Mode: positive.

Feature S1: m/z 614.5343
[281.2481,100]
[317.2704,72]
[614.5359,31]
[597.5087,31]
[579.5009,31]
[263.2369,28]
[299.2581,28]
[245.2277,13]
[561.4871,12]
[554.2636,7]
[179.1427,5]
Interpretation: Likely formula C36H68O6 ([M+NH4]+, ion C36H72NO6+). RT = 167 s.
Fragment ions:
m/z 614.5359 C36H72NO6+ precursor
m/z 597.5087 C36H69O6+ loss of NH3
m/z 579.5009 C36H67O5+ loss of H2O + NH3
m/z 561.4871 C36H65O4+ loss of 2 H2O + NH3
m/z 317.2704 C18H37O4+
m/z 299.2581 C18H35O3+
m/z 281.2481 C18H33O2+
m/z 263.2369 C18H31O+
m/z 245.2277 C18H29+
m/z 179.1427 C12H19O+

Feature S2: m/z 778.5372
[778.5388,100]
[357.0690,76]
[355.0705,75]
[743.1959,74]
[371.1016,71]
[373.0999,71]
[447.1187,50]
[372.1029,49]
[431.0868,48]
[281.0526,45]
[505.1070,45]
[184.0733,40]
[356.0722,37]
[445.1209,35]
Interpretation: Fragments are those of a phosphatidylcholine. Mass fits PC 36:6, C44H76NO8P, as [M+H]+. RT = 328 s.
Fragment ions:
m/z 778.5388 C44H77NO8P+ precursor
m/z 184.0733 C5H15NO4P+

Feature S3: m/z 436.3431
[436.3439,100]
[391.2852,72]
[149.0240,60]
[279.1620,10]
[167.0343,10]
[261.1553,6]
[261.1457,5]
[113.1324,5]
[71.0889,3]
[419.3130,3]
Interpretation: Likely formula C26H42O4 ([M+NH4]+, ion C26H46NO4+). Likely class: Benzene and substituted derivatives. RT = 469 s.
Fragment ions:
m/z 436.3439 C26H46NO4+ precursor
m/z 419.3130 C26H43O4+ loss of NH3
m/z 391.2852 C24H39O4+ loss of C2H7N
m/z 167.0343 C8H7O4+
m/z 149.0240 C8H5O3+
m/z 113.1324 C8H17+

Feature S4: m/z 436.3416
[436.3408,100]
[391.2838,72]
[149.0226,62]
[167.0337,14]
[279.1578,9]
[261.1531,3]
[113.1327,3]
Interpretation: Likely formula C26H42O4 ([M+NH4]+, ion C26H46NO4+). Likely class: Benzene and substituted derivatives. RT = 197 s.
Fragment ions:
m/z 436.3408 C26H46NO4+ precursor
m/z 391.2838 C24H39O4+ loss of C2H7N
m/z 279.1578 C16H23O4+
m/z 167.0337 C8H7O4+
m/z 149.0226 C8H5O3+
m/z 113.1327 C8H17+

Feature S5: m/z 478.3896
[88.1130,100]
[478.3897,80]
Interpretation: Composition C29H52NO4+; not identified further. RT = 138 s.
Fragment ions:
m/z 478.3897 C29H52NO4+ precursor
m/z 88.1130 C5H14N+

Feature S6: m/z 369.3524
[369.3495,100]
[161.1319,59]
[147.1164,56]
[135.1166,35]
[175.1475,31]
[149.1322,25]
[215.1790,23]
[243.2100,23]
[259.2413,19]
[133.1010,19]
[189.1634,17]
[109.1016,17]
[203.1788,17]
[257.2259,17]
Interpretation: Composition C27H45+; not identified further. Likely class: Steroids and steroid derivatives. RT = 656 s.
Fragment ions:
m/z 369.3495 C27H45+ precursor
m/z 259.2413 C19H31+
m/z 257.2259 C19H29+
m/z 243.2100 C18H27+
m/z 215.1790 C16H23+
m/z 203.1788 C15H23+
m/z 189.1634 C14H21+
m/z 175.1475 C13H19+
m/z 161.1319 C12H17+
m/z 149.1322 C11H17+
m/z 147.1164 C11H15+
m/z 135.1166 C10H15+
m/z 133.1010 C10H13+
m/z 109.1016 C8H13+

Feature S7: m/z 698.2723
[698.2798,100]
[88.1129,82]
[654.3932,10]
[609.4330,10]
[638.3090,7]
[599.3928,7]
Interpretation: Unknown. RT = 234 s

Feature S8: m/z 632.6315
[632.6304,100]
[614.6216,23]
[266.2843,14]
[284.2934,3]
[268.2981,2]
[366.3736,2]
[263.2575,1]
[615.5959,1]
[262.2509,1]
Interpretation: Composition C42H82NO2+; not identified further. RT = 516 s.
Fragment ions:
m/z 632.6304 C42H82NO2+ precursor
m/z 614.6216 C42H80NO+ loss of H2O
m/z 366.3736 C24H48NO+
m/z 284.2934 C18H38NO+
m/z 266.2843 C18H36N+

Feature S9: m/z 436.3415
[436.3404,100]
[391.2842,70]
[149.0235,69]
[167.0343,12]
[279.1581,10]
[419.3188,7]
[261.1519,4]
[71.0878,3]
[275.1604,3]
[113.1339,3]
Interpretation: Likely formula C26H42O4 ([M+NH4]+, ion C26H46NO4+). RT = 299 s.
Fragment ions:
m/z 436.3404 C26H46NO4+ precursor
m/z 391.2842 C24H39O4+ loss of C2H7N
m/z 279.1581 C16H23O4+
m/z 167.0343 C8H7O4+
m/z 149.0235 C8H5O3+

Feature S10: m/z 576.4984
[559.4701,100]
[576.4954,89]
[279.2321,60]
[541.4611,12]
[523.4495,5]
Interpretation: Likely formula C36H62O4 ([M+NH4]+, ion C36H66NO4+). Likely class: Fatty Acyls. RT = 236 s.
Fragment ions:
m/z 576.4954 C36H66NO4+ precursor
m/z 559.4701 C36H63O4+ loss of NH3
m/z 541.4611 C36H61O3+ loss of H2O + NH3
m/z 523.4495 C36H59O2+ loss of 2 H2O + NH3
m/z 279.2321 C18H31O2+

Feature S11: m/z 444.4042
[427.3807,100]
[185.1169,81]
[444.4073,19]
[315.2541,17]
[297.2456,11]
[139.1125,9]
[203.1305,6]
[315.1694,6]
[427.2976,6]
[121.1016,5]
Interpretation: Composition C26H54NO4+; not identified further. Likely class: Fatty Acyls. RT = 337 s.
Fragment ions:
m/z 444.4073 C26H54NO4+ precursor
m/z 427.3807 C26H51O4+ loss of NH3
m/z 315.2541 C18H35O4+
m/z 185.1169 C10H17O3+
m/z 139.1125 C9H15O+
m/z 121.1016 C9H13+

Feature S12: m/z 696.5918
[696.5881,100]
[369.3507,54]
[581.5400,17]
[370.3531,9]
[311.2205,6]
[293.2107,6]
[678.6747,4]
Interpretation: Composition C45H78NO4+; not identified further. Likely class: Steroids and steroid derivatives. RT = 545 s.
Fragment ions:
m/z 696.5881 C45H78NO4+ precursor
m/z 369.3507 C27H45+
m/z 311.2205 C18H31O4+
m/z 293.2107 C18H29O3+

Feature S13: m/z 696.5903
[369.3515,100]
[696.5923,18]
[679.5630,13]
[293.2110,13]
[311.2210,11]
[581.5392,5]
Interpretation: Likely formula C45H74O4 ([M+NH4]+, ion C45H78NO4+). RT = 523 s.
Fragment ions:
m/z 696.5923 C45H78NO4+ precursor
m/z 679.5630 C45H75O4+ loss of NH3
m/z 369.3515 C27H45+
m/z 311.2210 C18H31O4+
m/z 293.2110 C18H29O3+

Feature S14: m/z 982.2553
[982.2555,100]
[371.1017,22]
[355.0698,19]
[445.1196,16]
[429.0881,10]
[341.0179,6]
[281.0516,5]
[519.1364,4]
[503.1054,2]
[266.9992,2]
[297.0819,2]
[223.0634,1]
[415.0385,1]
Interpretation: Not annotated. RT = 494 s

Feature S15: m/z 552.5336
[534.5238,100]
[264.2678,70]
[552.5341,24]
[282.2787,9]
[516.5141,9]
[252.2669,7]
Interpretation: ceramide; Cer 18:1;O2/17:0; C35H69NO3; [M+H]+. RT = 416 s.
Fragment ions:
m/z 552.5341 C35H70NO3+ precursor
m/z 534.5238 C35H68NO2+ loss of H2O
m/z 516.5141 C35H66NO+ loss of 2 H2O
m/z 282.2787 C18H36NO+
m/z 264.2678 C18H34N+

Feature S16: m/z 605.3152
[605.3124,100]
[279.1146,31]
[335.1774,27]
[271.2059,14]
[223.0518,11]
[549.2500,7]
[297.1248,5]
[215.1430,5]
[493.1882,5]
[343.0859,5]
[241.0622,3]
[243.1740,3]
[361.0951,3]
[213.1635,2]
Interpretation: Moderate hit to Bis (2,4-di-tert-butylphenyl) pentaerythritol diphosphite, CC(C)(C)c1ccc(OP2OCC3(CO2)COP(Oc2ccc(C(C)(C)C)cc2C(C)(C)C)OC3)c(C(C)(C)C)c1; C33H50O6P2 as [M+H]+. The formula is firmer than the structure. RT = 442 s.
Fragment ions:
m/z 605.3124 C33H51O6P2+ precursor
m/z 335.1774 C19H28O3P+
m/z 279.1146 C15H20O3P+
m/z 271.2059 C19H27O+
m/z 243.1740 C17H23O+
m/z 223.0518 C11H12O3P+
m/z 215.1430 C15H19O+
m/z 213.1635 C16H21+

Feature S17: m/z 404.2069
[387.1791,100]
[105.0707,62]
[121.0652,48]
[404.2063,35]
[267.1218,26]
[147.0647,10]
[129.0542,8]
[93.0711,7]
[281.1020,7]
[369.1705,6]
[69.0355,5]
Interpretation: Likely formula C22H26O6 ([M+NH4]+, ion C22H30NO6+). RT = 27 s.
Fragment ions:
m/z 404.2063 C22H30NO6+ precursor
m/z 387.1791 C22H27O6+ loss of NH3
m/z 369.1705 C22H25O5+ loss of H2O + NH3
m/z 281.1020 C14H17O6+
m/z 267.1218 C14H19O5+
m/z 147.0647 C6H11O4+
m/z 129.0542 C6H9O3+
m/z 121.0652 C8H9O+
m/z 105.0707 C8H9+
Candidates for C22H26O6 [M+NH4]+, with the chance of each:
Cc1ccc(C2OC3COC(c4ccc(C)cc4)OC3C(C(O)CO)O2)cc1, p=0.47
Cc1cccc(C2OC3COC(c4cccc(C)c4)OC3C(C(O)CO)O2)c1, p=0.06
Cc1ccccc1C1OC2COC(c3ccccc3C)OC2C(C(O)CO)O1, p=0.05
Cc1ccc(C2OCC(C3OC(c4ccc(C)cc4)OC3C(O)CO)O2)cc1, p=0.04
not listed, p=0.38

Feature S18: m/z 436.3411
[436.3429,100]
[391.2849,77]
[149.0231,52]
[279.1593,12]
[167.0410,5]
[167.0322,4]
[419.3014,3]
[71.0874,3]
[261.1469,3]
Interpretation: Likely formula C26H42O4 ([M+NH4]+, ion C26H46NO4+). Likely class: Benzene and substituted derivatives. RT = 328 s.
Fragment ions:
m/z 436.3429 C26H46NO4+ precursor
m/z 391.2849 C24H39O4+ loss of C2H7N
m/z 279.1593 C16H23O4+
m/z 149.0231 C8H5O3+

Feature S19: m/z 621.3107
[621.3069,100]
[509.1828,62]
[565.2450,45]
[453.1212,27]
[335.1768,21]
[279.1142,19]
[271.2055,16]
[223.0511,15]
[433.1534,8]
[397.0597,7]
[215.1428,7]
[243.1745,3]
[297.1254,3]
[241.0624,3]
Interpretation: Likely formula C33H50O7P2 ([M+H]+, ion C33H51O7P2+). Likely class: Benzene and substituted derivatives. RT = 284 s.
Fragment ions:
m/z 621.3069 C33H51O7P2+ precursor
m/z 565.2450 C29H43O7P2+ loss of C4H8
m/z 509.1828 C25H35O7P2+
m/z 453.1212 C21H27O7P2+
m/z 433.1534 C19H31O7P2+
m/z 397.0597 C17H19O7P2+
m/z 297.1254 C15H22O4P+
m/z 279.1142 C15H20O3P+
m/z 271.2055 C19H27O+
m/z 243.1745 C17H23O+
m/z 241.0624 C11H14O4P+
m/z 223.0511 C11H12O3P+
m/z 215.1428 C15H19O+
Candidates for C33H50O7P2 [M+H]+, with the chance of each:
CC(C)(C)c1ccc(OP2OCC3(CO2)COP(=O)(Oc2ccc(C(C)(C)C)cc2C(C)(C)C)OC3)c(C(C)(C)C)c1, p=0.30
CC(C)(C)c1ccc(OP2(=O)OCC3(CO2)COP(=O)(c2ccc(C(C)(C)C)cc2C(C)(C)C)OC3)c(C(C)(C)C)c1 (in silico), p=0.04
not listed, p=0.66

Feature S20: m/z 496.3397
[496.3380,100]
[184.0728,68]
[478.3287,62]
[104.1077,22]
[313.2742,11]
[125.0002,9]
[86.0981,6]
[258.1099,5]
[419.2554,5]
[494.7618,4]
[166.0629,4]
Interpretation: Level 3: LPC 16:0 | C24H50NO7P | [M+H]+. RT = 98 s.
Fragment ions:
m/z 496.3380 C24H51NO7P+ precursor
m/z 478.3287 C24H49NO6P+ loss of H2O
m/z 419.2554 C21H40O6P+ loss of C3H11NO
m/z 313.2742 C19H37O3+
m/z 258.1099 C8H21NO6P+
m/z 184.0728 C5H15NO4P+
m/z 166.0629 C5H13NO3P+
m/z 125.0002 C2H6O4P+
m/z 104.1077 C5H14NO+

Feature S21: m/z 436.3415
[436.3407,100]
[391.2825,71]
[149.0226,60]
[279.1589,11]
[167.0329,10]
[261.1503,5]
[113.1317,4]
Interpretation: Likely formula C26H42O4 ([M+NH4]+, ion C26H46NO4+). Likely class: Benzene and substituted derivatives. RT = 175 s.
Fragment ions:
m/z 436.3407 C26H46NO4+ precursor
m/z 391.2825 C24H39O4+ loss of C2H7N
m/z 279.1589 C16H23O4+
m/z 167.0329 C8H7O4+
m/z 149.0226 C8H5O3+
m/z 113.1317 C8H17+

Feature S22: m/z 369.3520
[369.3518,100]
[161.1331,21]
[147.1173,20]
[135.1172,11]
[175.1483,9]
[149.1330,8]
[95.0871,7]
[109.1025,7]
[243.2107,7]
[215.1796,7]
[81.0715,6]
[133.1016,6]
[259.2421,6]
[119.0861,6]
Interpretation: Composition C27H45+; not identified further. RT = 633 s.
Fragment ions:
m/z 369.3518 C27H45+ precursor
m/z 259.2421 C19H31+
m/z 243.2107 C18H27+
m/z 215.1796 C16H23+
m/z 175.1483 C13H19+
m/z 161.1331 C12H17+
m/z 149.1330 C11H17+
m/z 147.1173 C11H15+
m/z 135.1172 C10H15+
m/z 133.1016 C10H13+
m/z 119.0861 C9H11+

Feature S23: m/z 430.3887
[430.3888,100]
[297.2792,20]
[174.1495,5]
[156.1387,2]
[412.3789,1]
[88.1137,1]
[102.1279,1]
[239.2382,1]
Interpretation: Likely formula C25H51NO4 ([M+H]+, ion C25H52NO4+). Likely class: Fatty Acyls. RT = 238 s.
Fragment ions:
m/z 430.3888 C25H52NO4+ precursor
m/z 412.3789 C25H50NO3+ loss of H2O
m/z 297.2792 C19H37O2+
m/z 239.2382 C16H31O+
m/z 174.1495 C9H20NO2+
m/z 156.1387 C9H18NO+
m/z 102.1279 C6H16N+
Candidates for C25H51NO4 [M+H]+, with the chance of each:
CCCCCCCCCCCCCCCC(=O)OC(C)CN(CC(C)O)CC(C)O (in silico), p=0.17
not listed, p=0.83

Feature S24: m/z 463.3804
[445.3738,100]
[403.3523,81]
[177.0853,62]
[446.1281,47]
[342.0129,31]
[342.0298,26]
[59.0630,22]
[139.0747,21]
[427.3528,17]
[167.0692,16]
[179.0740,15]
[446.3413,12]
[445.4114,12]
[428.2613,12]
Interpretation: Not annotated. RT = 296 s

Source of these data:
Sample origin: Rattus norvegicus
Method: RP LC-QTOF
Material: plasma
Dataset: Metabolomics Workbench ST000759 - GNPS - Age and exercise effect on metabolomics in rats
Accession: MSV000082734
